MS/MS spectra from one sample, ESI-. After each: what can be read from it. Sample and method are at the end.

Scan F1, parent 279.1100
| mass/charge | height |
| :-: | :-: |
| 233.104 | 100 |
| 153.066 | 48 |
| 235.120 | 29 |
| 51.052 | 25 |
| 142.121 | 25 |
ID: Tentative composition C12H15N4O4-. Estimated probability 0.54. Eluted at 2.1 min. CE 57.
Annotated peaks: 153.066 = C7H9N2O2-; 233.104 = C11H13N4O2-; 235.120 = C11H15N4O2-

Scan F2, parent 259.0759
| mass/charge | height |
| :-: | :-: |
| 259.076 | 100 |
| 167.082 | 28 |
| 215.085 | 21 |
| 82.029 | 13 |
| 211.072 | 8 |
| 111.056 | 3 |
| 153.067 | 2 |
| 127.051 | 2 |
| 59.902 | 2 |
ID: Ion formula C10H15N2O4S-; adduct and structure open. Likely class: Carboxylic acids and derivatives. Estimated probability 1.00. Eluted at 2.1 min. CE 57.
Annotated peaks: 82.029 = C4H4NO-; 111.056 = C5H7N2O-; 127.051 = C5H7N2O2-; 153.067 = C7H9N2O2-; 167.082 = C8H11N2O2-; 211.072 = C9H11N2O4-; 215.085 = C9H15N2O2S-; 259.076 = C10H15N2O4S- precursor

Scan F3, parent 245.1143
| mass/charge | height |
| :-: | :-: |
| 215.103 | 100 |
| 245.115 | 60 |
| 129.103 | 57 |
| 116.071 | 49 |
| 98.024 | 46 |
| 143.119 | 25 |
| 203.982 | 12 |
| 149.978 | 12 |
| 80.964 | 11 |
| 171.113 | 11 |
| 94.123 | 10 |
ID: Ion C10H17N2O5-, likely [M-H]- of C10H18N2O5; structure open. Estimated probability 0.98. Eluted at 2.1 min. CE 57.
Annotated peaks: 98.024 = C4H4NO2-; 116.071 = C5H10NO2-; 129.103 = C6H13N2O-; 143.119 = C7H15N2O-; 171.113 = C8H15N2O2-; 215.103 = C9H15N2O4-; 245.115 = C10H17N2O5- precursor
Possible structures for C10H18N2O5 [M-H]- (probability): 0.17 CC(=O)NC(CO)C(=O)NC(C(=O)O)C(C)C (in silico); 0.83 none of these

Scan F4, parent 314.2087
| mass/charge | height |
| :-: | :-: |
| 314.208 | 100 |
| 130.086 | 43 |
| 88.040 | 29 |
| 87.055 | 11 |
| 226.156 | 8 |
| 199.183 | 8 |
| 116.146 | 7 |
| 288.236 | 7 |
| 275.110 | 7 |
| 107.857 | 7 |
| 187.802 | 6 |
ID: Ion C15H28N3O4-, likely [M-H]- of C15H29N3O4; structure open. Estimated probability 0.93. Eluted at 2.2 min. CE 57.
Annotated peaks: 87.055 = C3H7N2O-; 88.040 = C3H6NO2-; 130.086 = C6H12NO2-; 314.208 = C15H28N3O4- precursor
Possible structures for C15H29N3O4 [M-H]- (probability): 0.20 Ala-Leu-Leu, CC(C)CC(NC(=O)C(CC(C)C)NC(=O)C(C)N)C(=O)O; 0.07 Ala-Ile-Ile, CCC(C)C(NC(=O)C(NC(=O)C(C)N)C(C)CC)C(=O)O; 0.07 Ala-Leu-Ile, CCC(C)C(NC(=O)C(CC(C)C)NC(=O)C(C)N)C(=O)O; 0.06 Ala-Ile-Leu, CCC(C)C(NC(=O)C(C)N)C(=O)NC(CC(C)C)C(=O)O; 0.60 none of these

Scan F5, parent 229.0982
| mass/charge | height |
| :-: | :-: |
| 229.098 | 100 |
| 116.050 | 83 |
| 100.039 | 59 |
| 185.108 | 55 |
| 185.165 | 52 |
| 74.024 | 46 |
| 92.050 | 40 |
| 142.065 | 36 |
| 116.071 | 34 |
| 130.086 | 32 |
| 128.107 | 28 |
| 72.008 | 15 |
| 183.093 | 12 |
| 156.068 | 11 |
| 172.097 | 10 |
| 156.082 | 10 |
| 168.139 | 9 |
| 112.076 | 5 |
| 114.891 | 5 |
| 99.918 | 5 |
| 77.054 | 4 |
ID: [M-H]- of C13H14N2O2. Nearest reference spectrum Tetrahydroharman-3-carboxylic acid, CC1NC(C(=O)O)Cc2c1[nH]c1ccccc21; the fit is partial, so an isomer is as likely. Eluted at 2.2 min. CE 57.
Annotated peaks: 72.008 = C2H2NO2-; 74.024 = C2H4NO2-; 92.050 = C6H6N-; 100.039 = C4H6NO2-; 116.050 = C8H6N-; 142.065 = C10H8N-; 156.082 = C11H10N-; 183.093 = C12H11N2-; 185.108 = C12H13N2-; 229.098 = C13H13N2O2- precursor

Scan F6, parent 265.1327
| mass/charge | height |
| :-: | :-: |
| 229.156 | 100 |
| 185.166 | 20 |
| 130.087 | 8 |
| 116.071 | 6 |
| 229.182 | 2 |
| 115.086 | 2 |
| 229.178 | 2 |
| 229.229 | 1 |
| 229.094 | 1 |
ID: Ion C11H22ClN2O3-, likely [M+Cl]- of C11H22N2O3; structure open. Estimated probability 0.97. Eluted at 2.2 min. CE 57.
Annotated peaks: 116.071 = C5H10NO2-; 130.087 = C6H12NO2-; 185.166 = C10H21N2O-; 229.156 = C11H21N2O3-
Possible structures for C11H22N2O3 [M+Cl]- (probability): 0.27 Valylleucine, CC(C)CC(NC(=O)C(N)C(C)C)C(=O)O; 0.14 ValylIsoleucine, CCC(C)C(NC(=O)C(N)C(C)C)C(=O)O; 0.04 Leucylvaline, CC(C)CC(N)C(=O)NC(C(=O)O)C(C)C; 0.55 none of these

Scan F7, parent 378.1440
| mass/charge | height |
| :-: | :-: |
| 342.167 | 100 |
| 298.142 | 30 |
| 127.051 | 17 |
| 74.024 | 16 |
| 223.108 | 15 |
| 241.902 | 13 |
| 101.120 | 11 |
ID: Ion C15H25ClN3O6-, likely [M+Cl]- of C15H25N3O6; structure open. Another ion of the same compound would help confirm this. Estimated probability 0.92. Eluted at 2.2 min. CE 57.
Annotated peaks: 74.024 = C2H4NO2-; 127.051 = C5H7N2O2-; 342.167 = C15H24N3O6-

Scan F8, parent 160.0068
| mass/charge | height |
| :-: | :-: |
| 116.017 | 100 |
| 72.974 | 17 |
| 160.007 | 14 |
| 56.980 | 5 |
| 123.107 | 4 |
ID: Ion C5H6NO3S-, likely [M-H]- of C5H7NO3S; structure open. Estimated probability 0.99. Eluted at 2.2 min. CE 57.
Annotated peaks: 56.980 = C2HS-; 72.974 = C2HOS-; 116.017 = C4H6NOS-; 160.007 = C5H6NO3S- precursor
Possible structures for C5H7NO3S [M-H]- (probability): 0.14 5-oxothiomorpholine-3-carboxylic acid, O=C1CSCC(C(=O)O)N1; 0.03 3-sulfanylidenemorpholine-2-carboxylic acid, O=C(O)C1OCCNC1=S; 0.83 none of these

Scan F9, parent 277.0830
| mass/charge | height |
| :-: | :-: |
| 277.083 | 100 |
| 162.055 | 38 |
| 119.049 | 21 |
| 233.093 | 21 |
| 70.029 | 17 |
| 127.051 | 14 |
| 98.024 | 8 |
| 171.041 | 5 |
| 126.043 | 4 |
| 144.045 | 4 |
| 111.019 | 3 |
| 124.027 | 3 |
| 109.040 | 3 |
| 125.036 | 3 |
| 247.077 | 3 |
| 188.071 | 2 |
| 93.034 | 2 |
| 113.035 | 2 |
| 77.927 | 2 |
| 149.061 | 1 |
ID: Ion C13H13N2O5-, likely [M-H]- of C13H14N2O5; structure open. Estimated probability 0.91. Eluted at 2.2 min. CE 57.
Annotated peaks: 70.029 = C3H4NO-; 93.034 = C6H5O-; 98.024 = C4H4NO2-; 109.040 = C5H5N2O-; 111.019 = C4H3N2O2-; 113.035 = C4H5N2O2-; 119.049 = C8H7O-; 125.036 = C5H5N2O2-; 127.051 = C5H7N2O2-; 144.045 = C9H6NO-; 162.055 = C9H8NO2-; 171.041 = C6H7N2O4-; 188.071 = C11H10NO2-; 233.093 = C12H13N2O3-; 277.083 = C13H13N2O5- precursor
Possible structures for C13H14N2O5 [M-H]- (probability): 0.18 O=C(O)CC1NC(=O)C(Cc2ccc(O)cc2)NC1=O (in silico); 0.82 none of these

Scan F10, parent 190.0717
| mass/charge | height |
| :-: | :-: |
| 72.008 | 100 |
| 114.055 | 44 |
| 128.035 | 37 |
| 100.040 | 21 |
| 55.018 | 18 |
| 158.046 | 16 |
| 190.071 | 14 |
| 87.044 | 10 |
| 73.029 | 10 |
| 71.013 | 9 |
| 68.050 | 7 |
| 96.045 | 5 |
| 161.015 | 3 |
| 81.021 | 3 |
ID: Ion C7H12NO5-, likely [M-H]- of C7H13NO5; structure open. Estimated probability 0.99. Eluted at 2.2 min. CE 57.
Annotated peaks: 55.018 = C3H3O-; 68.050 = C4H6N-; 71.013 = C3H3O2-; 72.008 = C2H2NO2-; 73.029 = C3H5O2-; 87.044 = C4H7O2-; 96.045 = C5H6NO-; 100.040 = C4H6NO2-; 114.055 = C5H8NO2-; 128.035 = C5H6NO3-; 158.046 = C6H8NO4-; 190.071 = C7H12NO5- precursor
Possible structures for C7H13NO5 [M-H]- (probability): 0.07 COC(=O)C(C)NC(CO)C(=O)O (in silico); 0.03 COC(=O)C(CO)NC(C)C(=O)O (in silico); 0.90 none of these

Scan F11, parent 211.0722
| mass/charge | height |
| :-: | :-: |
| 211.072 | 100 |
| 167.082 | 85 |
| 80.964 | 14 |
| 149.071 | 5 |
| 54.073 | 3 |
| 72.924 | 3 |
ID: Ion C9H11N2O4-, likely [M-H]- of C9H12N2O4; structure open. Estimated probability 0.98. Eluted at 2.3 min. CE 57.
Annotated peaks: 149.071 = C8H9N2O-; 167.082 = C8H11N2O2-; 211.072 = C9H11N2O4- precursor

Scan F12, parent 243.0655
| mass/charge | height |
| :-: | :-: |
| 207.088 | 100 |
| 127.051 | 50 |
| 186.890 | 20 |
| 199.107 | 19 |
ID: Ion C9H12ClN4O2-, likely [M+Cl]- of C9H12N4O2; structure open. Another ion of the same compound would help confirm this. Estimated probability 0.93. Eluted at 2.3 min. CE 57.
Annotated peaks: 127.051 = C5H7N2O2-; 207.088 = C9H11N4O2-

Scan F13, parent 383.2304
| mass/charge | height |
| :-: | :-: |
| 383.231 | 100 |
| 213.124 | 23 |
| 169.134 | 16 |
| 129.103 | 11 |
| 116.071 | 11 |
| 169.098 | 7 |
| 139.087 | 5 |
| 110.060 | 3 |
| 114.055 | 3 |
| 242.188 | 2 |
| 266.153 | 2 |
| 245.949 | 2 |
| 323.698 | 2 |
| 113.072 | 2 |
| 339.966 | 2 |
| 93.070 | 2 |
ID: Ion formula C18H31N4O5-; adduct and structure open. Estimated probability 0.99. Eluted at 2.3 min. CE 57.
Annotated peaks: 93.070 = C7H9-; 110.060 = C6H8NO-; 113.072 = C5H9N2O-; 114.055 = C5H8NO2-; 116.071 = C5H10NO2-; 129.103 = C6H13N2O-; 139.087 = C7H11N2O-; 169.098 = C8H13N2O2-; 169.134 = C9H17N2O-; 213.124 = C10H17N2O3-; 242.188 = C17H24N-; 383.231 = C18H31N4O5- precursor

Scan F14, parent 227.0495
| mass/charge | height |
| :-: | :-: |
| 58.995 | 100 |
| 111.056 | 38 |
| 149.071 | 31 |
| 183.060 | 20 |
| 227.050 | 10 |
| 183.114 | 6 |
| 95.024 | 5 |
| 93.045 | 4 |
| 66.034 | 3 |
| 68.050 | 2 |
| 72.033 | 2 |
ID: Ion C9H11N2O3S-, likely [M-H]- of C9H12N2O3S; structure open. Estimated probability 0.98. Eluted at 2.3 min. CE 57.
Annotated peaks: 58.995 = C2H3S-; 95.024 = C4H3N2O-; 111.056 = C5H7N2O-; 149.071 = C8H9N2O-; 183.060 = C8H11N2OS-; 227.050 = C9H11N2O3S- precursor

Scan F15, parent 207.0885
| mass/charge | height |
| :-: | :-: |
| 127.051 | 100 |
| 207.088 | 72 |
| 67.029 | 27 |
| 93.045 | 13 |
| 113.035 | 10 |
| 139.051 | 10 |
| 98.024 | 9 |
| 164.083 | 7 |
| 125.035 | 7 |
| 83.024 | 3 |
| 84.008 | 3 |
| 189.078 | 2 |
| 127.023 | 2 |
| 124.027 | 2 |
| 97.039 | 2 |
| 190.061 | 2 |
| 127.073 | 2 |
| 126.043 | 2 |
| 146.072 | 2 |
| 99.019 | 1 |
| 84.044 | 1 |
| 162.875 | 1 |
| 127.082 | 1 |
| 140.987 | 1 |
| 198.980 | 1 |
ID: Ion C9H11N4O2-, likely [M-H]- of C9H12N4O2; structure open. Estimated probability 0.99. Eluted at 2.3 min. CE 57.
Annotated peaks: 67.029 = C3H3N2-; 93.045 = C5H5N2-; 98.024 = C4H4NO2-; 113.035 = C4H5N2O2-; 125.035 = C5H5N2O2-; 127.051 = C5H7N2O2-; 139.051 = C6H7N2O2-; 164.083 = C8H10N3O-; 207.088 = C9H11N4O2- precursor
Possible structures for C9H12N4O2 [M-H]- (probability): 0.15 3-(1H-imidazol-5-ylmethyl)-6-methylpiperazine-2,5-dione, CC1NC(=O)C(Cc2cnc[nH]2)NC1=O (in silico); 0.85 none of these

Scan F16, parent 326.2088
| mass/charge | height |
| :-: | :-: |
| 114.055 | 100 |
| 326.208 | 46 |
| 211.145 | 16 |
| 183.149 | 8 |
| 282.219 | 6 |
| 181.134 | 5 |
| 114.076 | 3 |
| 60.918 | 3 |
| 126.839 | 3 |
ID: Ion C16H28N3O4-, likely [M-H]- of C16H29N3O4; structure open. Estimated probability 0.99. Eluted at 2.3 min. CE 57.
Annotated peaks: 114.055 = C5H8NO2-; 181.134 = C10H17N2O-; 183.149 = C10H19N2O-; 211.145 = C11H19N2O2-; 282.219 = C15H28N3O2-; 326.208 = C16H28N3O4- precursor

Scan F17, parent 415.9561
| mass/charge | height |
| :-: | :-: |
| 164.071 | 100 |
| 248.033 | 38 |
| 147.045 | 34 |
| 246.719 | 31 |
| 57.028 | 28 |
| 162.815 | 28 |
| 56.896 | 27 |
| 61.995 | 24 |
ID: Unknown. Eluted at 2.3 min. CE 57.

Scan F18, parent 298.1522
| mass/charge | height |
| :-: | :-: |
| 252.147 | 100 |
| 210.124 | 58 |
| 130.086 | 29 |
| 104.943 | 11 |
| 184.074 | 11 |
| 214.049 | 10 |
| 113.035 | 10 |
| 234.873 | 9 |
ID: Ion formula C12H20N5O4-; adduct and structure open. Another ion of the same compound would help confirm this. Estimated probability 0.98. Eluted at 2.3 min. CE 57.
Annotated peaks: 113.035 = C4H5N2O2-; 130.086 = C6H12NO2-; 210.124 = C10H16N3O2-; 252.147 = C11H18N5O2-

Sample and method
MS platform: Thermo Q Exactive HF hybrid Orbitrap
This injection: treatment: Lidocaine; material: bacterial growth medium; medium: Brain Heart Infusion; run type: medium control; dose: 20 µM; sample source: bacterial growth media
Title: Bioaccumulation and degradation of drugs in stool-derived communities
